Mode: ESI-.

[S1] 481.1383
    481.1380;36 = C19H29O12S- precursor
    438.1516;10
    437.1483;93
    395.1376;16
    283.0128;13 = C8H11O9S-
    241.0025;10 = C6H9O8S-
    150.9706;3
    138.9707;14 = C2H3O5S-
    101.0242;4
    96.9601;100 = HO4S-
    80.9652;10 = HO3S-
    79.9574;21
    71.0138;6 = C3H3O2-
    59.0138;9 = C2H3O2-
Call: Ion C19H29O12S-, likely [M-H]- of C19H30O12S; structure open. Energy setting: 27.5.

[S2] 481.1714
    449.1447;12
    275.0922;5
    257.0822;11 = C15H13O4-
    231.1026;6 = C14H15O3-
    213.0915;3
    202.0633;3
    192.0606;3
    191.0560;100 = C7H11O6-
    187.0762;6 = C12H11O2-
    173.0456;11 = C7H9O5-
    111.0453;3
    93.0346;19 = C6H5O-
    87.0087;5 = C3H3O3-
    85.0295;6 = C4H5O2-
Call: Ion C23H29O11-, likely [M-H]- of C23H30O11; structure open. Likely class: Organooxygen compounds. Energy setting: 27.5.

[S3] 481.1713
    481.1707;21 = C23H29O11- precursor
    450.1478;5
    449.1455;48 = C22H25O10- (CH4O lost)
    178.0272;8
    173.0454;59 = C7H9O5-
    155.0350;4
    134.0377;9
    111.0454;15 = C6H7O2-
    93.0346;100 = C6H5O-
    87.0088;24 = C3H3O3-
    71.0136;6 = C3H3O2-
    69.0346;5 = C4H5O-
    67.0189;14 = C4H3O-
    60.9930;5 = CHO3-
Call: Ion C23H29O11-, likely [M-H]- of C23H30O11; structure open. Likely class: Organooxygen compounds. Energy setting: 27.5.

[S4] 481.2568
    481.2573;71 = C22H42O9P- precursor
    254.2206;6
    253.2173;66 = C16H29O2-
    246.0465;4
    245.0431;100 = C6H14O8P-
    227.0331;7 = C6H12O7P-
    171.0064;24 = C3H8O6P-
    152.9959;90 = C3H6O5P-
    96.9696;5 = H2O4P-
    78.9591;61 = O3P-
    69.9810;5
Call: LPG 16:1, C22H43O9P, [M-H]-; lysophosphatidylglycerol by its class-specific fragments. Energy setting: 27.5.

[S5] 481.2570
    481.2571;95 = C22H42O9P- precursor
    254.2211;4
    253.2171;58
    245.0430;84 = C6H14O8P-
    227.0325;10 = C6H12O7P-
    171.0065;20 = C3H8O6P-
    152.9959;100 = C3H6O5P-
    96.9697;5 = H2O4P-
    78.9590;49 = O3P-
Call: Level 3: LPG 16:1 | C22H43O9P | [M-H]-. Double-bond position and branching are not determined. Energy setting: 27.5.

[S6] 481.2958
    481.2967;100 = C30H41O5- precursor
    463.2857;4 = C30H39O4- (H2O lost)
    453.3030;2 = C29H41O4- (CO lost)
    423.2546;5 = C27H35O4- (C3H6O lost)
    405.2446;2 = C27H33O3- (C3H8O2 lost)
    354.1837;4 = C22H26O4-•
    249.1470;3
    248.1417;28 = C15H20O3-•
    233.1543;6
    230.1322;3
    203.0714;23 = C12H11O3-
    190.1001;7 = C12H14O2-•
    189.0918;5 = C12H13O2-
    185.0606;6 = C12H9O2-
    176.0838;3
    175.1123;5
    175.0766;3 = C11H11O2-
    161.0607;2 = C10H9O2-
    150.0691;4 = C9H10O2-•
    149.0608;24 = C9H9O2-
    148.0535;2
    135.0456;4 = C8H7O2-
    134.0375;3 = C8H6O2-•
    122.0376;2
    113.0247;4 = C5H5O3-
    85.0297;3 = C4H5O2-
    83.0503;5 = C5H7O-
    59.0136;2 = C2H3O2-
Call: Ion C30H41O5-, likely [M-H]- of C30H42O5; structure open. Energy setting: 27.5.

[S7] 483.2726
    483.2728;53 = C22H44O9P- precursor
    256.2361;8
    255.2328;100 = C16H31O2-
    227.0327;5 = C6H12O7P-
    152.9959;30 = C3H6O5P-
    78.9590;17 = O3P-
Call: [M-H]- of LPG 16:0, C22H45O9P (rule-based lipid annotation). Energy setting: 27.5.

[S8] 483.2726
    483.2727;47 = C22H44O9P- precursor
    256.2361;7
    255.2328;100 = C16H31O2-
    227.0325;5 = C6H12O7P-
    152.9959;29 = C3H6O5P-
    78.9590;18 = O3P-
Call: Fragments are those of a lysophosphatidylglycerol. Mass fits LPG 16:0, C22H45O9P, as [M-H]-. Energy setting: 27.5.

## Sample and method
Organism listed for the study: Helianthus annuus
Mass spectrometer: Q Exactive
Title: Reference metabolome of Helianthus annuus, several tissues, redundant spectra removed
